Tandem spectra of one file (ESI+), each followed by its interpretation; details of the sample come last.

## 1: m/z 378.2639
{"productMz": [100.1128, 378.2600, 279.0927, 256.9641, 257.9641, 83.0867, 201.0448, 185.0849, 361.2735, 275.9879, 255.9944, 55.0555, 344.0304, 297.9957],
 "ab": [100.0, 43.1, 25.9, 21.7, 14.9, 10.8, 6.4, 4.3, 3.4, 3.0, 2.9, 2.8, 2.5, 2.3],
 "ann": ["C6H14N+", "", "", "", "", "C6H11+", "", "", "", "", "", "", "", ""]}
Best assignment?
Ion C22H36NO4+, likely [M+H]+ of C22H35NO4; structure open. Class: Benzene and substituted derivatives. tR 1.2 min.

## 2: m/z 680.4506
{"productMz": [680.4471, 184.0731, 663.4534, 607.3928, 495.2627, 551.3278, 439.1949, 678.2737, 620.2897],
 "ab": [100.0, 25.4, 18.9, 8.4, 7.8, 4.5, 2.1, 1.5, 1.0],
 "ann": ["C34H67NO10P+ precursor", "C5H15NO4P+", "", "", "", "", "", "", ""]}
Annotation?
Composition C34H67NO10P+; not identified further. Class: Glycerophospholipids. tR 2.7 min.

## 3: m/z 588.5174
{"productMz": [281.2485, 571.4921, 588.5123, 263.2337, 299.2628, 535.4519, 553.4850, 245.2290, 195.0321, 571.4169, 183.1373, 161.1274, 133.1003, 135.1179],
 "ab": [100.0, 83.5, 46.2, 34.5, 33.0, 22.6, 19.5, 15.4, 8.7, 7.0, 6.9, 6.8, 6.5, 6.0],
 "ann": ["C18H33O2+", "C34H67O6+ (loss of NH3)", "", "", "C21H33N+•", "", "C34H65O5+ (loss of H2O + NH3)", "", "", "", "C11H19O2+", "", "C10H13+", "C10H15+"]}
Identity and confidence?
Composition C34H70NO6+; not identified further. tR 3.4 min.

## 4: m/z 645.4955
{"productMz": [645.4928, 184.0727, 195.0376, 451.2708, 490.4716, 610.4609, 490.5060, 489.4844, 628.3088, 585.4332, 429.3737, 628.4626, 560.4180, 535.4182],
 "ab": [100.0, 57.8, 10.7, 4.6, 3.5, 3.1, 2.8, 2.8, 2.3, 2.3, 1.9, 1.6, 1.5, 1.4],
 "ann": ["C35H70N2O6P+ precursor", "C5H15NO4P+", "", "", "", "C35H65NO5P+ (loss of H2O + NH3)", "", "", "", "", "", "", "", ""]}
Identity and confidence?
sphingomyelin; SM 30:2;O2; C35H69N2O6P; [M+H]+. tR 3.8 min.

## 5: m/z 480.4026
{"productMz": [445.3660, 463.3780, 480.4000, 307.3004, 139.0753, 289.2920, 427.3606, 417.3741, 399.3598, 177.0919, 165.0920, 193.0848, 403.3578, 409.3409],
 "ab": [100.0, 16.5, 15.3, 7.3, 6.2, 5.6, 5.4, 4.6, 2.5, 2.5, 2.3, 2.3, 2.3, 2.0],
 "ann": ["", "C27H52NaO4+ (loss of NH3)", "C27H55NNaO4+ precursor", "C21H39O+", "C8H11O2+", "", "", "C26H50NaO2+ (loss of CH5NO2)", "", "", "", "", "", ""]}
Identity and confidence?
Composition C27H55NNaO4+; not identified further. Another ion of the same compound would help confirm this. tR 5.1 min.

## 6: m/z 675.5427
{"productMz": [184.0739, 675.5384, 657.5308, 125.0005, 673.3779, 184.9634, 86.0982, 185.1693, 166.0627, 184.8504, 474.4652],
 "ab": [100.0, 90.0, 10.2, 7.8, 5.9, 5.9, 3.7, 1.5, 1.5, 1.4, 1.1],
 "ann": ["C5H15NO4P+", "C37H76N2O6P+ precursor", "C37H74N2O5P+ (loss of H2O)", "C2H6O4P+", "", "", "", "", "", "", ""]}
Identity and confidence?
[M+H]+ of SM 32:1;O2, C37H75N2O6P (rule-based lipid annotation). Sum composition; the individual chains are not resolved. tR 5.2 min.

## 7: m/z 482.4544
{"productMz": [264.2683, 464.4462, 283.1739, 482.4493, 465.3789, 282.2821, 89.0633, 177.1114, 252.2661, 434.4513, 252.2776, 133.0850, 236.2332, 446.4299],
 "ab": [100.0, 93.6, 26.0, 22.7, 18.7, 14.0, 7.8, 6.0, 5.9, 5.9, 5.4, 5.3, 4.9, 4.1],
 "ann": ["C18H34N+", "C30H58NO2+ (loss of H2O)", "", "", "", "", "", "", "", "", "", "", "", ""]}
What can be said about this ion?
Cer 18:1;O2/12:0, C30H59NO3, [M+H]+; ceramide by its class-specific fragments. tR 5.6 min.

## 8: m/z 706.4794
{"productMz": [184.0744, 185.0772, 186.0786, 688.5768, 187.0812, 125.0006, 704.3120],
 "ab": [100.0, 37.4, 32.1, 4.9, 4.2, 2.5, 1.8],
 "ann": ["C5H15NO4P+", "", "", "", "", "", ""]}
What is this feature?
ether phosphatidylcholine; PC O-32:7; C40H68NO7P; [M+H]+. Only the total of carbons and double bonds is known. tR 5.9 min.

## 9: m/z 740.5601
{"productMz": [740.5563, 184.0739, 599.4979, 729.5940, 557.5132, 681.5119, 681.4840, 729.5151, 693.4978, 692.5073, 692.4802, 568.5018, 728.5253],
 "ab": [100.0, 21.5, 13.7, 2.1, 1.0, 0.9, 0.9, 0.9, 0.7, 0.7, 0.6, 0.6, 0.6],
 "ann": ["C42H79NO7P+ precursor", "C5H15NO4P+", "", "", "", "", "C39H70O7P+ (loss of C3H9N)", "", "", "", "", "", ""]}
Best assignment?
Composition C42H79NO7P+; not identified further. tR 6.1 min.

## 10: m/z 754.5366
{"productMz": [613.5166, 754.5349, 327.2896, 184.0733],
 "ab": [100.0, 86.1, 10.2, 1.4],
 "ann": ["C40H69O4+", "C42H77NO8P+ precursor", "C20H39O3+", ""]}
What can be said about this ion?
Composition C42H77NO8P+; not identified further. Class: Glycerophospholipids. tR 6.7 min.

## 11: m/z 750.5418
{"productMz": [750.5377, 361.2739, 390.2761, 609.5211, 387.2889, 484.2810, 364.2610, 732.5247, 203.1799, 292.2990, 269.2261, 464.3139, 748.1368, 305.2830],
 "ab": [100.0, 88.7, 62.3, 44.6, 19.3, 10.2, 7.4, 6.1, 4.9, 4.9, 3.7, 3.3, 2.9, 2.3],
 "ann": ["C43H77NO7P+ precursor", "C23H37O3+", "C20H41NO4P+", "", "C25H39O3+", "C25H43NO6P+", "C18H39NO4P+", "", "C15H23+", "C20H38N+", "C20H29+", "", "", ""]}
What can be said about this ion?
C43H76NO7P, [M+H]+: PE O-38:6 or an isomer (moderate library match). Sum composition; the individual chains are not resolved. Compound class: ether phosphatidylethanolamine. tR 6.9 min.

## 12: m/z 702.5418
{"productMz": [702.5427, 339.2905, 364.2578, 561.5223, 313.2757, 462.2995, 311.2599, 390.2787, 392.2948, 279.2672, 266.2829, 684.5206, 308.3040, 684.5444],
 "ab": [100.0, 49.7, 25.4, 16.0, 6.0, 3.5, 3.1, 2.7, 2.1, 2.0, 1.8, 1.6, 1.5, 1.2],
 "ann": ["C39H77NO7P+ precursor", "C21H39O3+", "", "C37H69O3+", "C19H37O3+", "C23H45NO6P+", "C19H35O3+", "C20H41NO4P+", "C20H43NO4P+", "", "", "", "", ""]}
What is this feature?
Composition C39H77NO7P+; not identified further. Class: Glycerophospholipids. tR 7.2 min.

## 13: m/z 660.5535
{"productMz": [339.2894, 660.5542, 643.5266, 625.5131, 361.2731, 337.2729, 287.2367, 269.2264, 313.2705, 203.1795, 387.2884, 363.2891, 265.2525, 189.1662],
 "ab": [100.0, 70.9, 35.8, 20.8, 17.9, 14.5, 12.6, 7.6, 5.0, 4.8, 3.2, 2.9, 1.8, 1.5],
 "ann": ["C21H39O3+", "C41H74NO5+ precursor", "C41H71O5+ (loss of NH3)", "", "C23H37O3+", "C21H37O3+", "C20H31O+", "C20H29+", "", "C15H23+", "", "", "", ""]}
Which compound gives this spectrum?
Ion C41H74NO5+, likely [M+NH4]+ of C41H70O5; structure open. Class: Glycerolipids. tR 7.7 min.

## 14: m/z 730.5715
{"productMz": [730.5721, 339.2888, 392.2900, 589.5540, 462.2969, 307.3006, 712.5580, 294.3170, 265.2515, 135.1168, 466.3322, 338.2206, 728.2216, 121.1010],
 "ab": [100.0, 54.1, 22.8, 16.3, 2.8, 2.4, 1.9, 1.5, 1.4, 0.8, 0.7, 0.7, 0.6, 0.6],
 "ann": ["C41H81NO7P+ precursor", "C21H39O3+", "C24H40O4+•", "C39H73O3+", "C23H45NO6P+", "C21H39O+", "", "", "", "", "", "", "", ""]}
What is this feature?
Composition C41H81NO7P+; not identified further. Class: Glycerophospholipids. tR 7.8 min.

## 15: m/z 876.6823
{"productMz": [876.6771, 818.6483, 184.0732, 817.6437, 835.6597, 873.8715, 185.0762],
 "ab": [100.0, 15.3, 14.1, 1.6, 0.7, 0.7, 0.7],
 "ann": ["C52H95NO7P+ precursor", "C49H89NO6P+ (loss of C3H6O)", "C5H15NO4P+", "C50H90O6P+ (loss of C2H5NO)", "C50H92O7P+ (loss of C2H3N)", "", ""]}
Annotation?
Level 3: PC O-44:6 | C52H94NO7P | [M+H]+. Only the total of carbons and double bonds is known. tR 7.9 min.

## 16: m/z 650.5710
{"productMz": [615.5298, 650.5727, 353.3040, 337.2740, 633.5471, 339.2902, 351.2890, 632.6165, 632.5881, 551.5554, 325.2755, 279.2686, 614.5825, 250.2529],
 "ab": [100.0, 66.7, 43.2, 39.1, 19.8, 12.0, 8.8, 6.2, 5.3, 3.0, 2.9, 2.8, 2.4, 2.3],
 "ann": ["", "C40H76NO5+ precursor", "C22H41O3+", "C21H37O3+", "C40H73O5+ (loss of NH3)", "C21H39O3+", "C22H39O3+", "", "", "", "", "", "", ""]}
Annotation?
DG 18:2_19:1, C40H72O5, [M+NH4]+; diacylglycerol by its class-specific fragments. Chain lengths come from the fragments; sn-positions and double-bond positions are open. tR 8.0 min.

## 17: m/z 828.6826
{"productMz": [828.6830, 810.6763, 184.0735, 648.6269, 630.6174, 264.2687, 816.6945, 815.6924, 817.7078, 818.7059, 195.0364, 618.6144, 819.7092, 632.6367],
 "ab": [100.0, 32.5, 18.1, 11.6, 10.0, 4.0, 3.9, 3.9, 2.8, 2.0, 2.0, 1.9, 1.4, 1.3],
 "ann": ["C48H95NO7P+ precursor", "C48H93NO6P+ (loss of H2O)", "C5H15NO4P+", "", "C42H80NO2+", "C18H34N+", "", "", "", "", "", "", "", ""]}
What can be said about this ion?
Lipid: PC O-40:2 (C48H94NO7P, [M+H]+). Only the total of carbons and double bonds is known. tR 8.3 min.

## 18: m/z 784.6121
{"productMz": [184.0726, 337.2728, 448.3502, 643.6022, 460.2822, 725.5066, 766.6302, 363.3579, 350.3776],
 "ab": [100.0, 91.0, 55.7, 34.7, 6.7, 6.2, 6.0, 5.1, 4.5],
 "ann": ["C5H15NO4P+", "C21H37O3+", "", "C43H79O3+", "C23H43NO6P+", "", "", "", "C24H48N+"]}
What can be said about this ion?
Ion C45H87NO7P+, likely [M+H]+ of C45H86NO7P; structure open. Class: Glycerophospholipids. tR 8.4 min.

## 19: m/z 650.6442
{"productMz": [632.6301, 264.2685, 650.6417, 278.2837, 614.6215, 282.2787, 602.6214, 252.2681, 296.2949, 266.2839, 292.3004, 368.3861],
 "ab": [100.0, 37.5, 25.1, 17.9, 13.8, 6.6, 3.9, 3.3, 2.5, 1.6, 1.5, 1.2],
 "ann": ["", "C18H34N+", "C42H84NO3+ precursor", "C19H36N+", "C42H80NO+ (loss of 2 H2O)", "C18H36NO+", "", "", "", "", "", ""]}
What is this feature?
Level 3: Cer 42:1;O2 | C42H83NO3 | [M+H]+. tR 8.9 min.

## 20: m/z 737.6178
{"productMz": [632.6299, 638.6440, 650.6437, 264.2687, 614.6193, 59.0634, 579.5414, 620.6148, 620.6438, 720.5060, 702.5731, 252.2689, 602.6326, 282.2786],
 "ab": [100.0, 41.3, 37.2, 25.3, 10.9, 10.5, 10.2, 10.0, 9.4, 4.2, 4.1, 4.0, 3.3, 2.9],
 "ann": ["C46H80+•", "", "", "C18H34N+", "", "", "C40H69NO+•", "C44H78N+", "", "", "", "C17H34N+", "", ""]}
What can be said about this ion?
Composition C47H81N2O4+; not identified further. Another ion of the same compound would help confirm this. tR 8.9 min.

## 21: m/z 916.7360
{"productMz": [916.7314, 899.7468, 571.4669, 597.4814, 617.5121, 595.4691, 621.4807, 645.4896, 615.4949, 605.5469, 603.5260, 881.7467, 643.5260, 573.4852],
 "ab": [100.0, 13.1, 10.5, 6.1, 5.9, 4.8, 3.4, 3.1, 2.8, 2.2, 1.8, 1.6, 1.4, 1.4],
 "ann": ["C59H98NO6+ precursor", "", "", "", "C39H69O5+", "C39H63O4+", "C40H63NO4+•", "C43H65O4+", "C39H67O5+", "C39H73O4+", "C38H69NO4+•", "", "C41H71O5+", "C37H65O4+"]}
Which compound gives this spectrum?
Formula only (level 4): ion C59H98NO6+; adduct uncertain. tR 9.8 min.

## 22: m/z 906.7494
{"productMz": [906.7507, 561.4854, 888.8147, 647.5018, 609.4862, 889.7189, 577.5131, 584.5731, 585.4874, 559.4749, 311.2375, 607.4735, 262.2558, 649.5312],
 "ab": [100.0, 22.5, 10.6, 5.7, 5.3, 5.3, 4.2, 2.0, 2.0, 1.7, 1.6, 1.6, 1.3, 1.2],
 "ann": ["C58H100NO6+ precursor", "C36H65O4+", "", "C43H67O4+", "C40H65O4+", "", "", "", "C38H65O4+", "C36H63O4+", "C22H31O+", "C40H63O4+", "", ""]}
Best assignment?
Composition C58H100NO6+; not identified further. Class: Glycerolipids. tR 10.1 min.

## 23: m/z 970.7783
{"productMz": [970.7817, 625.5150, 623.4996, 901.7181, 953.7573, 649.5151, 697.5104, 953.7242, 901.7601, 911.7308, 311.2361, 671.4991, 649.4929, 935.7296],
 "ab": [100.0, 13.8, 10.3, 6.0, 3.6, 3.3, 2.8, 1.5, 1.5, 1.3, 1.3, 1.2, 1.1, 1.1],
 "ann": ["C61H105NNaO6+ precursor", "C39H70NaO4+", "C39H68NaO4+", "C56H96NNaO6+•", "C61H102NaO6+ (loss of NH3)", "C41H70NaO4+", "", "", "", "", "", "C43H68NaO4+", "", ""]}
Which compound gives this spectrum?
Composition C61H105NNaO6+; not identified further. Another ion of the same compound would help confirm this. tR 10.2 min.

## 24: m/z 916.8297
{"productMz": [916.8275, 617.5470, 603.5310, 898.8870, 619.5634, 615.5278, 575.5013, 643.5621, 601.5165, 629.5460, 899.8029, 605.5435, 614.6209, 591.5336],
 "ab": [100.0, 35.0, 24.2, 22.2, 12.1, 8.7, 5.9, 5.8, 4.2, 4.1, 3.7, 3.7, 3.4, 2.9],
 "ann": ["C58H110NO6+ precursor", "C40H73O4+", "", "", "C40H75O4+", "C39H69NO4+•", "C37H67O4+", "", "C39H69O4+", "", "C58H107O6+ (loss of NH3)", "C38H71NO4+•", "C42H80NO+", "C38H71O4+"]}
Annotation?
Composition C58H110NO6+; not identified further. Class: Glycerolipids. tR 10.9 min.

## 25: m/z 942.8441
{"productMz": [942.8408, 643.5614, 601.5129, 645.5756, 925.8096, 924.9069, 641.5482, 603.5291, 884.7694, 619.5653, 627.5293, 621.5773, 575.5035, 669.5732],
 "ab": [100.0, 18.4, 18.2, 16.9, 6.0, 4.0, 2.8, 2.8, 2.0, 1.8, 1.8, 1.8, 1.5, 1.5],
 "ann": ["C60H112NO6+ precursor", "", "", "", "", "", "C42H73O4+", "", "C56H102NO6+ (loss of C4H10)", "C40H75O4+", "", "", "C37H67O4+", ""]}
Which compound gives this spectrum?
Level 4: C60H112NO6+. tR 10.9 min.

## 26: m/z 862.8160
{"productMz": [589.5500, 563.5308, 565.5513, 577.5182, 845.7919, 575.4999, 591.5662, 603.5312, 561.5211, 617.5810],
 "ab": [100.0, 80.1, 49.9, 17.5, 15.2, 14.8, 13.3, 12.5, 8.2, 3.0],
 "ann": ["", "", "", "C37H69O4+", "C55H105O5+ (loss of NH3)", "", "", "", "C37H69O3+", ""]}
What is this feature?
Level 4: C55H108NO5+. tR 11.1 min.

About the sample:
Sample origin: Homo sapiens
Clinical group: healthy control
Method: positive mode QTOF
Material: fasted plasma
Study: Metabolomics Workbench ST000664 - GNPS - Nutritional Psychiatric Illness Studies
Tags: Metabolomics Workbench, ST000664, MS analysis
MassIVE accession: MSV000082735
